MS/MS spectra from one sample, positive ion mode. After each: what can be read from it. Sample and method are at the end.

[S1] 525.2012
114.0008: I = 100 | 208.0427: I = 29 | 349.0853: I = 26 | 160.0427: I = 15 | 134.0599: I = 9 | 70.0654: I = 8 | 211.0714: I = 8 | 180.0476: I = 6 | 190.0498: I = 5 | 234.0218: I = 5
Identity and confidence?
No annotation. Retention time: 0.5 min.

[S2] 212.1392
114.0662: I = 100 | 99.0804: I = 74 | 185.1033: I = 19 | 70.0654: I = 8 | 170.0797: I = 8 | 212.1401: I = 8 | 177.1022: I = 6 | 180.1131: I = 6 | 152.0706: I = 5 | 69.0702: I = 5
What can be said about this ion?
Ion formula C10H18N3O2+; adduct and structure open. Confidence 0.99. Retention time: 0.6 min.
Fragment ions: 69.0702 C5H9+ (loss of C5H9N3O2) | 70.0654 C4H8N+ (loss of C6H10N2O2) | 99.0804 C6H11O+ (loss of C4H7N3O) | 114.0662 C4H8N3O+ (loss of C6H10O) | 152.0706 C8H10NO2+ (loss of C2H8N2) | 177.1022 C10H13N2O+ (loss of H2O + NH3) | 180.1131 C9H14N3O+ (loss of CH4O) | 212.1401 C10H18N3O2+ (precursor)

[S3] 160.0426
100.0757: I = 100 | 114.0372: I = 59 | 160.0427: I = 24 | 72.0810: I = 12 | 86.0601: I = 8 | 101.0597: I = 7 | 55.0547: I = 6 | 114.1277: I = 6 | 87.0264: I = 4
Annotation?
Ion formula C6H10NO2S+; adduct and structure open. Confidence 1.00. Retention time: 0.6 min.
Fragment ions: 55.0547 C4H7+ (loss of C2H3NO2S) | 72.0810 C4H10N+ (loss of C2O2S) | 86.0601 C4H8NO+ (loss of C2H2OS) | 87.0264 C4H7S+ (loss of C2H3NO2) | 100.0757 C5H10NO+ (loss of COS) | 101.0597 C5H9O2+ (loss of CHNS) | 114.0372 C5H8NS+ (loss of CH2O2) | 160.0427 C6H10NO2S+ (precursor)

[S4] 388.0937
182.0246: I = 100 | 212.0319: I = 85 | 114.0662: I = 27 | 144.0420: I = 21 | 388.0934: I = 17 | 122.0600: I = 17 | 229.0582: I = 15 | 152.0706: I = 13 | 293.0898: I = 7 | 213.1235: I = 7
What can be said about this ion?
[M+Na]+ of C16H19N3O5S. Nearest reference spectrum Amoxicillin, CC1(C)SC2C(NC(=O)C(N)c3ccc(O)cc3)C(=O)N2C1C(=O)O; the fit is partial, so an isomer is as likely. Class: Lactams. Retention time: 0.6 min.
Fragment ions: 122.0600 C7H8NO+ | 144.0420 C7H7NNaO+ | 212.0319 C10H7NNaO3+ (loss of C6H12N2O2S) | 229.0582 C10H10N2NaO3+ (loss of C6H9NO2S) | 293.0898 C15H14N2NaO3+ (loss of CH5NO2S) | 388.0934 C16H19N3NaO5S+ (precursor)

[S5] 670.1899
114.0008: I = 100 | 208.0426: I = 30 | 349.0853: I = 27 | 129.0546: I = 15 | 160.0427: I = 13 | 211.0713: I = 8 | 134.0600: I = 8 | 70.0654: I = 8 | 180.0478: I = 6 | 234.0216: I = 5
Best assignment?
No confident match or formula. Retention time: 0.6 min.

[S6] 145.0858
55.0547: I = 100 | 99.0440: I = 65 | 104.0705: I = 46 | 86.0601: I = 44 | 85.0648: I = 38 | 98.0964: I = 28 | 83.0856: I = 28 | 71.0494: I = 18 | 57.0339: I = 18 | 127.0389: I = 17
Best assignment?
Ion formula C7H13O3+; adduct and structure open. Confidence 1.00. Retention time: 0.6 min.
Fragment ions: 55.0547 C4H7+ (loss of C3H6O3) | 57.0339 C3H5O+ (loss of C4H8O2) | 71.0494 C4H7O+ (loss of C3H6O2) | 83.0856 C6H11+ (loss of CH2O3) | 85.0648 C5H9O+ (loss of C2H4O2) | 99.0440 C5H7O2+ (loss of C2H6O)

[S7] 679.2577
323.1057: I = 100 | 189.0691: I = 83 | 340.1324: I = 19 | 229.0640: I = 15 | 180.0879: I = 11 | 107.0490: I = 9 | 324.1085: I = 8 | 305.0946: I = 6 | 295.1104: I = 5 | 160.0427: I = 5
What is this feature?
Ion formula C30H43N6O8S2+; adduct and structure open. Class: Carboxylic acids and derivatives. Confidence 0.90. Retention time: 0.6 min.
Possible structures for C15H21N3O4S [2M+H]+ (probability): CC1(C)SC(CNC(=O)C(N)c2ccc(O)cc2)NC1C(=O)O (0.30) | something else (0.70)
Fragment ions: 107.0490 C7H7O+ | 160.0427 C6H10NO2S+

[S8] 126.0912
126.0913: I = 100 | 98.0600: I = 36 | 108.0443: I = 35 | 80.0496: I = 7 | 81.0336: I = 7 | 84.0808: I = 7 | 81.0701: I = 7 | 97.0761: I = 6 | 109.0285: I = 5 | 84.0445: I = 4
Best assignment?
Ion formula C7H12NO+; adduct and structure open. May be an in-source fragment. Confidence 0.99. Retention time: 0.6 min.
Fragment ions: 80.0496 C5H6N+ (loss of C2H6O) | 81.0336 C5H5O+ (loss of C2H7N) | 81.0701 C6H9+ (loss of CH3NO) | 84.0445 C4H6NO+ (loss of C3H6) | 84.0808 C5H10N+ (loss of C2H2O) | 98.0600 C5H8NO+ (loss of C2H4) | 126.0913 C7H12NO+ (precursor)

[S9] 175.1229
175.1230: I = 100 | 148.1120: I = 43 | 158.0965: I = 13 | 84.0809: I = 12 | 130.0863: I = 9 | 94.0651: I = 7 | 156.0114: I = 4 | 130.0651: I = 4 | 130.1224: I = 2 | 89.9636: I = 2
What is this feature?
Ion formula C11H15N2+; adduct and structure open. May be an in-source fragment. Confidence 1.00. Retention time: 0.6 min.
Fragment ions: 84.0809 C5H10N+ (loss of C6H5N) | 94.0651 C6H8N+ (loss of C5H7N) | 130.0651 C9H8N+ (loss of C2H7N) | 148.1120 C10H14N+ (loss of HCN) | 158.0965 C11H12N+ (loss of NH3) | 175.1230 C11H15N2+ (precursor)

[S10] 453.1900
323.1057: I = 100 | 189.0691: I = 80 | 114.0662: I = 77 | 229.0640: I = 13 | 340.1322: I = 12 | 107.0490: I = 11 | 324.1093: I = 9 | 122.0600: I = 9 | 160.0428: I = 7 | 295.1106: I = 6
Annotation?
No annotation. Retention time: 0.7 min.

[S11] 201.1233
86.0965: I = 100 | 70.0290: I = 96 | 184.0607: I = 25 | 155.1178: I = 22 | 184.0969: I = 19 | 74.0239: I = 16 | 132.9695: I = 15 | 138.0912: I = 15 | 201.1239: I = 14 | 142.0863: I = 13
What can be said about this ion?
Tentative composition C9H17N2O3+. Confidence 0.78. Retention time: 0.7 min.
Fragment ions: 70.0290 C3H4NO+ (loss of C6H13NO2) | 74.0239 C2H4NO2+ (loss of C7H13NO) | 86.0965 C5H12N+ (loss of C4H5NO3) | 138.0912 C8H12NO+ (loss of CH5NO2) | 142.0863 C7H12NO2+ (loss of C2H5NO) | 155.1178 C8H15N2O+ (loss of CH2O2) | 184.0969 C9H14NO3+ (loss of NH3) | 201.1239 C9H17N2O3+ (precursor)

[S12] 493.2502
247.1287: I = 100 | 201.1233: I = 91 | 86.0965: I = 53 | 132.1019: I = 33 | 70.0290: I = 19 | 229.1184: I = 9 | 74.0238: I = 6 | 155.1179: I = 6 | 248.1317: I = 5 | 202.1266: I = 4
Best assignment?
Likely formula C10H18N2O5 ([2M+H]+, ion C20H37N4O10+). Another ion of the same compound would help confirm this. Confidence 0.91. Retention time: 0.7 min.
Fragment ions: 70.0290 C3H4NO+ | 74.0238 C2H4NO2+ | 86.0965 C5H12N+ | 132.1019 C6H14NO2+ | 155.1179 C8H15N2O+ | 201.1233 C9H17N2O3+ | 229.1184 C10H17N2O4+ | 247.1287 C10H19N2O5+

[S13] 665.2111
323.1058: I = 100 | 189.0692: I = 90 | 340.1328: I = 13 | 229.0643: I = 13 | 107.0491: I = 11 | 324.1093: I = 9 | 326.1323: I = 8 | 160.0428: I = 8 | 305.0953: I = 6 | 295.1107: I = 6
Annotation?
Unknown. Retention time: 0.7 min.

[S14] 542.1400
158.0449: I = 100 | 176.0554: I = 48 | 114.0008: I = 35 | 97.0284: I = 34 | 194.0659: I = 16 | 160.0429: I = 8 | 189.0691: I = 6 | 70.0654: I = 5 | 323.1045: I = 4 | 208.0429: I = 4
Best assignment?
Not annotated. Retention time: 0.7 min.

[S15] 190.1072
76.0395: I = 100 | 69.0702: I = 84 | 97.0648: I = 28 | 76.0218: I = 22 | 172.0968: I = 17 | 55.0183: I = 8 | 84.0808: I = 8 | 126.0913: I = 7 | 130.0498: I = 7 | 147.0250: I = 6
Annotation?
Ion formula C8H16NO4+; adduct and structure open. Class: Carboxylic acids and derivatives. Confidence 1.00. Retention time: 0.7 min.
Fragment ions: 55.0183 C3H3O+ (loss of C5H13NO3) | 69.0702 C5H9+ (loss of C3H7NO4) | 76.0395 C2H6NO2+ (loss of C6H10O2) | 84.0808 C5H10N+ (loss of C3H6O4) | 97.0648 C6H9O+ (loss of C2H7NO3) | 126.0913 C7H12NO+ (loss of CH2O2 + H2O) | 130.0498 C5H8NO3+ (loss of C3H8O) | 172.0968 C8H14NO3+ (loss of H2O)

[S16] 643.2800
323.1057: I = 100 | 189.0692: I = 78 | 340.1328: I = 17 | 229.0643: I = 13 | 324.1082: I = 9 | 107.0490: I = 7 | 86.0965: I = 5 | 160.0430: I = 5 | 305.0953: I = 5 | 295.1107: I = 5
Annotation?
No confident match or formula. Retention time: 0.7 min.

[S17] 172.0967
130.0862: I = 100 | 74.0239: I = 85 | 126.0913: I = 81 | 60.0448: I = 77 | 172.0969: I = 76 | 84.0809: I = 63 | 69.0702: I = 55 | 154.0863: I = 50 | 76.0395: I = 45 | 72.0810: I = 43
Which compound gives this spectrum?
Ion formula C8H14NO3+; adduct and structure open. Confidence 1.00. Retention time: 0.7 min.
Fragment ions: 60.0448 C2H6NO+ (loss of C6H8O2) | 69.0702 C5H9+ (loss of C3H5NO3) | 72.0810 C4H10N+ (loss of C4H4O3) | 74.0239 C2H4NO2+ (loss of C6H10O) | 76.0395 C2H6NO2+ (loss of C6H8O) | 84.0809 C5H10N+ (loss of C3H4O3) | 126.0913 C7H12NO+ (loss of CH2O2) | 130.0862 C6H12NO2+ (loss of C2H2O) | 154.0863 C8H12NO2+ (loss of H2O) | 172.0969 C8H14NO3+ (precursor)

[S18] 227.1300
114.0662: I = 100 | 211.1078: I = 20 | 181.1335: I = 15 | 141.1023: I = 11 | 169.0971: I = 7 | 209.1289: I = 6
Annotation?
No confident match or formula. Retention time: 0.8 min.

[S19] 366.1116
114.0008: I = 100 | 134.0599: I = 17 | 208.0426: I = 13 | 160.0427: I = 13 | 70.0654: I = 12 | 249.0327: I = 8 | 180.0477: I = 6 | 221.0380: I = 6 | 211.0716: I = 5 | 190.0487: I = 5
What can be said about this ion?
Putatively Amoxicillin (C16H19N3O5S, [M+H]+): CC1(C)SC2C(NC(=O)C(N)c3ccc(O)cc3)C(=O)N2C1C(=O)O. Belongs to Organoheterocyclic compounds / Lactams. Retention time: 0.8 min.
Fragment ions: 70.0654 C4H8N+ | 114.0008 C4H4NOS+ | 134.0599 C8H8NO+ | 160.0427 C6H10NO2S+ | 180.0477 C9H10NOS+ (loss of C7H10N2O4) | 208.0426 C10H10NO2S+ (loss of C6H10N2O3) | 211.0716 C9H11N2O4+ (loss of C7H9NOS)

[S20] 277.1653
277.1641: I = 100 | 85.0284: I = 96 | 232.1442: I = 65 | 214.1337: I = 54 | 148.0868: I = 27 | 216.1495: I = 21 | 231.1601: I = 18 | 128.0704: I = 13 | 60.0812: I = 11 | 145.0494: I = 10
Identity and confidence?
Likely formula C14H20N4O2 ([M+H]+, ion C14H21N4O2+). Confidence 0.92. Retention time: 0.8 min.
Fragment ions: 60.0812 C3H10N+ | 85.0284 C4H5O2+ (loss of C10H16N4) | 128.0704 C6H10NO2+ (loss of C8H11N3) | 148.0868 C8H10N3+ (loss of C6H11NO2) | 214.1337 C13H16N3+ (loss of CH5NO2) | 216.1495 C13H18N3+ (loss of CH3NO2) | 231.1601 C13H19N4+ (loss of CH2O2) | 232.1442 C13H18N3O+ (loss of CH3NO) | 277.1641 C14H21N4O2+ (precursor)

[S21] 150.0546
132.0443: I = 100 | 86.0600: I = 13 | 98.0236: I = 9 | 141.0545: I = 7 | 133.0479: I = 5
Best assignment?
Ion formula C8H8NO2+; adduct and structure open. Confidence 1.00. Retention time: 0.8 min.
Fragment ions: 98.0236 C4H4NO2+ (loss of C4H4) | 132.0443 C8H6NO+ (loss of H2O)

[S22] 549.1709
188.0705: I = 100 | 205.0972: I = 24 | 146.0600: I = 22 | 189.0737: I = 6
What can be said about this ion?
Unassigned. Retention time: 0.8 min.

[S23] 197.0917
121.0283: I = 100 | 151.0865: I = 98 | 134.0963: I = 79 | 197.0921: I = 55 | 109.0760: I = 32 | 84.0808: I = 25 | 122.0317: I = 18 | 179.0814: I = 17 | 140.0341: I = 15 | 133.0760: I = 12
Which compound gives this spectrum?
Ion formula C9H13N2O3+; adduct and structure open. Confidence 0.99. Retention time: 0.8 min.
Fragment ions: 84.0808 C5H10N+ (loss of C4H3NO3) | 109.0760 C6H9N2+ (loss of C3H4O3) | 121.0283 C7H5O2+ (loss of C2H8N2O) | 133.0760 C8H9N2+ (loss of CH2O2 + H2O) | 140.0341 C6H6NO3+ (loss of C3H7N) | 151.0865 C8H11N2O+ (loss of CH2O2) | 179.0814 C9H11N2O2+ (loss of H2O) | 197.0921 C9H13N2O3+ (precursor)

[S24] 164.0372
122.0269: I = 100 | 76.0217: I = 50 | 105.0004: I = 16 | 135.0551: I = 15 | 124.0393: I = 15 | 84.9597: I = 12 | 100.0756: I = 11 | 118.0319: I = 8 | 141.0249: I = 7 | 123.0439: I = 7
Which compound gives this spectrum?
Ion formula C5H10NO3S+; adduct and structure open. Class: Carboxylic acids and derivatives. Confidence 1.00. Retention time: 0.9 min.
Fragment ions: 76.0217 C2H6NS+ (loss of C3H4O3) | 100.0756 C5H10NO+ (loss of O2S) | 105.0004 C3H5O2S+ (loss of C2H5NO) | 118.0319 C4H8NOS+ (loss of CH2O2) | 122.0269 C3H8NO2S+ (loss of C2H2O)

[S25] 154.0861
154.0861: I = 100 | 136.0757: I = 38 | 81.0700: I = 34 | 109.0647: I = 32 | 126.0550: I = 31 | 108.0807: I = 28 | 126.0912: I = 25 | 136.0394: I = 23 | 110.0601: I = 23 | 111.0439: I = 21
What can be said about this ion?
Tentative composition C8H12NO2+. Confidence 0.78. Retention time: 1.0 min.
Fragment ions: 81.0700 C6H9+ (loss of C2H3NO2) | 108.0807 C7H10N+ (loss of CH2O2) | 109.0647 C7H9O+ (loss of CH3NO) | 110.0601 C6H8NO+ (loss of C2H4O) | 111.0439 C6H7O2+ (loss of C2H5N) | 126.0550 C6H8NO2+ (loss of C2H4) | 126.0912 C7H12NO+ (loss of CO) | 136.0757 C8H10NO+ (loss of H2O) | 154.0861 C8H12NO2+ (precursor)

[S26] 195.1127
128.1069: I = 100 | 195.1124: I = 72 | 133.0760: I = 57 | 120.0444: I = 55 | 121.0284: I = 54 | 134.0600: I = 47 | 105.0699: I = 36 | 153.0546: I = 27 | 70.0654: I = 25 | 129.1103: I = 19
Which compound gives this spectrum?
Likely formula C10H14N2O2 ([M+H]+, ion C10H15N2O2+). Confidence 0.88. Retention time: 1.0 min.
Fragment ions: 70.0654 C4H8N+ (loss of C6H7NO2) | 105.0699 C8H9+ (loss of C2H6N2O2) | 120.0444 C7H6NO+ (loss of C3H9NO) | 121.0284 C7H5O2+ (loss of C3H10N2) | 128.1069 C7H14NO+ (loss of C3HNO) | 133.0760 C8H9N2+ (loss of C2H6O2) | 134.0600 C8H8NO+ (loss of C2H7NO) | 195.1124 C10H15N2O2+ (precursor)

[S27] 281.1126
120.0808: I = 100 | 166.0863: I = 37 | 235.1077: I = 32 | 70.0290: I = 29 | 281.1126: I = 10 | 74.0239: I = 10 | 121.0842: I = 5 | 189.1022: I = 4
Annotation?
Ion formula C13H17N2O5+; adduct and structure open. Confidence 1.00. Retention time: 1.0 min.
Fragment ions: 70.0290 C3H4NO+ | 74.0239 C2H4NO2+ | 120.0808 C8H10N+ (loss of C5H7NO5) | 166.0863 C9H12NO2+ (loss of C4H5NO3) | 189.1022 C11H13N2O+ (loss of C2H4O4) | 235.1077 C12H15N2O3+ (loss of CH2O2) | 281.1126 C13H17N2O5+ (precursor)

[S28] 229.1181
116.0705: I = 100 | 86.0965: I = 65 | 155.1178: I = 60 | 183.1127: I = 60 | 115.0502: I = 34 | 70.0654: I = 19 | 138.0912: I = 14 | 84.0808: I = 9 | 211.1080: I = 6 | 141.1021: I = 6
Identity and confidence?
Likely formula C10H16N2O4 ([M+H]+, ion C10H17N2O4+). Class: Carboxylic acids and derivatives. Confidence 0.95. Retention time: 1.0 min.
Fragment ions: 70.0654 C4H8N+ (loss of C6H9NO4) | 84.0808 C5H10N+ (loss of C5H7NO4) | 86.0965 C5H12N+ (loss of C5H5NO4) | 115.0502 C4H7N2O2+ (loss of C6H10O2) | 116.0705 C5H10NO2+ (loss of C5H7NO2) | 138.0912 C8H12NO+ (loss of C2H5NO3) | 141.1021 C7H13N2O+ (loss of C3H4O3) | 155.1178 C8H15N2O+ (loss of C2H2O3) | 183.1127 C9H15N2O2+ (loss of CH2O2) | 211.1080 C10H15N2O3+ (loss of H2O)

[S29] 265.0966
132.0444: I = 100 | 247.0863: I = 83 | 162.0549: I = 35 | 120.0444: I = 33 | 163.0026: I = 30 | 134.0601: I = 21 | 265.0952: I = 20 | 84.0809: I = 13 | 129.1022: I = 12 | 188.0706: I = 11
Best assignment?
Likely formula C16H12N2O2 ([M+H]+, ion C16H13N2O2+). Confidence 0.95. Retention time: 1.0 min.
Possible structures for C16H12N2O2 [M+H]+ (probability): 2-(3-oxo-1,2-dihydroindol-2-yl)-1,2-dihydroindol-3-one, O=C1c2ccccc2NC1C1Nc2ccccc2C1=O (0.11) | 1-(3-oxo-1,2-dihydroindol-2-yl)-2H-indol-3-one, O=C1CN(C2Nc3ccccc3C2=O)c2ccccc21 (0.03) | something else (0.86)
Fragment ions: 120.0444 C7H6NO+ (loss of C9H7NO) | 132.0444 C8H6NO+ (loss of C8H7NO) | 134.0601 C8H8NO+ (loss of C8H5NO) | 162.0549 C9H8NO2+ (loss of C7H5N) | 188.0706 C11H10NO2+ (loss of C5H3N) | 247.0863 C16H11N2O+ (loss of H2O) | 265.0952 C16H13N2O2+ (precursor)

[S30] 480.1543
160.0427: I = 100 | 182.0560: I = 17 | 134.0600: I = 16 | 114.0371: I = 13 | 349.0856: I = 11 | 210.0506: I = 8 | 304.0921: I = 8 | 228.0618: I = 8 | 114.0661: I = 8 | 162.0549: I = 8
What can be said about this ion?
Likely formula C20H25N5O7S ([M+H]+, ion C20H26N5O7S+). Class: Peptidomimetics. Confidence 0.92. Retention time: 1.0 min.
Possible structures for C20H25N5O7S [M+H]+ (probability): CC1(C)SC2C(NC(=O)C(NC(=O)C(N)CC(N)=O)c3ccc(O)cc3)C(=O)N2C1C(=O)O (in silico) (0.07) | CC1(C)SC2C(NC(C(=O)NC(=O)C(N)CC(N)=O)c3ccc(O)cc3)C(=O)N2C1C(=O)O (0.07) | something else (0.86)
Fragment ions: 114.0371 C5H8NS+ | 114.0661 C4H8N3O+ | 134.0600 C8H8NO+ | 160.0427 C6H10NO2S+ | 162.0549 C9H8NO2+ | 182.0560 C7H8N3O3+ | 210.0506 C8H8N3O4+ | 228.0618 C8H10N3O5+ | 349.0856 C16H17N2O5S+ (loss of C4H9N3O2)

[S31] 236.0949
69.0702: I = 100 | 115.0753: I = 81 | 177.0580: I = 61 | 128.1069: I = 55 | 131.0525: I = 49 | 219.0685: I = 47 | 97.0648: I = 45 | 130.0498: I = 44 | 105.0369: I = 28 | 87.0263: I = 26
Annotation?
Likely formula C9H17NO4S ([M+H]+, ion C9H18NO4S+). Class: Carboxylic acids and derivatives. Confidence 0.98. Retention time: 1.1 min.
Possible structures for C9H17NO4S [M+H]+ (probability): 6-(2-amino-2-carboxyethyl)sulfanylhexanoic acid, NC(CSCCCCCC(=O)O)C(=O)O (0.38) | something else (0.62)
Fragment ions: 69.0702 C5H9+ (loss of C4H9NO4S) | 87.0263 C4H7S+ (loss of C5H11NO4) | 97.0648 C6H9O+ (loss of C3H9NO3S) | 105.0369 C4H9OS+ (loss of C5H9NO3) | 115.0753 C6H11O2+ (loss of C3H7NO2S) | 128.1069 C7H14NO+ (loss of C2H4O3S) | 130.0498 C5H8NO3+ (loss of C4H10OS) | 131.0525 C6H11OS+ (loss of C3H7NO3) | 177.0580 C7H13O3S+ (loss of C2H5NO) | 219.0685 C9H15O4S+ (loss of NH3)

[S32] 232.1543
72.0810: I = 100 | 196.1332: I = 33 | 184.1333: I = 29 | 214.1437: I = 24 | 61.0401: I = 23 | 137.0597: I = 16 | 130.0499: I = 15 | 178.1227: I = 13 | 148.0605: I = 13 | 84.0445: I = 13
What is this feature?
Ion formula C11H22NO4+; adduct and structure open. Confidence 0.99. Retention time: 1.1 min.
Fragment ions: 72.0810 C4H10N+ (loss of C7H12O4) | 84.0445 C4H6NO+ (loss of C7H16O3) | 130.0499 C5H8NO3+ (loss of C6H14O) | 137.0597 C8H9O2+ (loss of C3H13NO2) | 148.0605 C5H10NO4+ (loss of C6H12) | 178.1227 C11H16NO+ (loss of 3 H2O) | 184.1333 C10H18NO2+ (loss of CH4O2) | 196.1332 C11H18NO2+ (loss of 2 H2O) | 214.1437 C11H20NO3+ (loss of H2O)

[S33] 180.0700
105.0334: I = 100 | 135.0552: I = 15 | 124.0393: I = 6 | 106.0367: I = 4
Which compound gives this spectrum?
Unknown. Retention time: 1.1 min.

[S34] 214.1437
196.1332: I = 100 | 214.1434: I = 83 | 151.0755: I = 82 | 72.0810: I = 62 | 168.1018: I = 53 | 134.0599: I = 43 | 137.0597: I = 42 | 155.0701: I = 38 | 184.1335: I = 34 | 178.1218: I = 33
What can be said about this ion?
Ion formula C11H20NO3+; adduct and structure open. Confidence 0.99. Retention time: 1.1 min.
Fragment ions: 72.0810 C4H10N+ (loss of C7H10O3) | 134.0599 C8H8NO+ (loss of C3H12O2) | 137.0597 C8H9O2+ (loss of C3H11NO) | 151.0755 C9H11O2+ (loss of C2H9NO) | 155.0701 C8H11O3+ (loss of C3H9N) | 168.1018 C9H14NO2+ (loss of C2H6O) | 178.1218 C11H16NO+ (loss of 2 H2O) | 184.1335 C10H18NO2+ (loss of CH2O) | 196.1332 C11H18NO2+ (loss of H2O) | 214.1434 C11H20NO3+ (precursor)

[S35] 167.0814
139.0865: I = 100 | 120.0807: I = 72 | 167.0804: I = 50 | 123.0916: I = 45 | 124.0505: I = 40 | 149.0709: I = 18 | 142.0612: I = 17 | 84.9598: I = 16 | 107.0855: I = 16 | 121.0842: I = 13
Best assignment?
Likely formula C8H10N2O2 ([M+H]+, ion C8H11N2O2+). Confidence 0.96. Retention time: 1.1 min.
Fragment ions: 123.0916 C7H11N2+ (loss of CO2) | 139.0865 C7H11N2O+ (loss of CO) | 149.0709 C8H9N2O+ (loss of H2O) | 167.0804 C8H11N2O2+ (precursor)

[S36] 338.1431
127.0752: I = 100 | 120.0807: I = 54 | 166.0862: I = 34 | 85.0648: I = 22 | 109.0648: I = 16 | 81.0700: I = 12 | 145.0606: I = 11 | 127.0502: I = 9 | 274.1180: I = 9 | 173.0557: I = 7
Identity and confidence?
Ion formula C13H24NO9+; adduct and structure open. Confidence 0.95. Retention time: 1.1 min.
Fragment ions: 81.0700 C6H9+ | 85.0648 C5H9O+ | 109.0648 C7H9O+ | 127.0752 C7H11O2+ | 166.0862 C9H12NO2+ (loss of C4H12O7)

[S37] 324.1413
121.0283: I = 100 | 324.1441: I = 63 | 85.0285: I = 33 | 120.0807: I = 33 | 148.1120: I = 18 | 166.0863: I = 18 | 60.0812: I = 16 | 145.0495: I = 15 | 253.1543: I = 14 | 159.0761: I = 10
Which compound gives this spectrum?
Ion formula C16H22NO6+; adduct and structure open. Confidence 0.99. Retention time: 1.1 min.
Fragment ions: 60.0812 C3H10N+ | 85.0285 C4H5O2+ | 120.0807 C8H10N+ | 121.0283 C7H5O2+ | 145.0495 C6H9O4+ (loss of C10H13NO2) | 148.1120 C10H14N+ (loss of C6H8O6) | 166.0863 C9H12NO2+ (loss of C7H10O4) | 324.1441 C16H22NO6+ (precursor)

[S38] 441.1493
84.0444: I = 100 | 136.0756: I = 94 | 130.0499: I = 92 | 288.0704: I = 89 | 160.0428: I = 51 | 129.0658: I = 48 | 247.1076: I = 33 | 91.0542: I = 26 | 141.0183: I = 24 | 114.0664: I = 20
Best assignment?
Likely formula C19H24N2O10 ([M+H]+, ion C19H25N2O10+). Class: Carboxylic acids and derivatives. Confidence 0.95. Retention time: 1.2 min.
Possible structures for C19H24N2O10 [M+H]+ (probability): NC(=O)CCC(NC(=O)Cc1ccccc1)C(=O)OC1OC(C(=O)O)C(O)C(O)C1O (in silico) (0.13) | something else (0.87)
Fragment ions: 84.0444 C4H6NO+ | 91.0542 C7H7+ | 129.0658 C5H9N2O2+ | 130.0499 C5H8NO3+ | 136.0756 C8H10NO+ | 141.0183 C6H5O4+ | 247.1076 C13H15N2O3+ (loss of C6H10O7) | 288.0704 C11H14NO8+ (loss of C8H11NO2)

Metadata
Species: Homo sapiens
MS platform: Q Exactive
Study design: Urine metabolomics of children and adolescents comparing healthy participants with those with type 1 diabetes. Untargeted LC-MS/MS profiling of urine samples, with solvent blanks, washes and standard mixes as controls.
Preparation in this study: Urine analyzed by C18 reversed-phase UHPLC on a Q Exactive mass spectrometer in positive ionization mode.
This injection: material: urine; method: C18 RP-UHPLC positive mode, Q Exactive; clinical group: healthy
Study: SEED Grants - - Urine
Tags: GNPS, Urine, SEED Grants, Metabolomics
Accession: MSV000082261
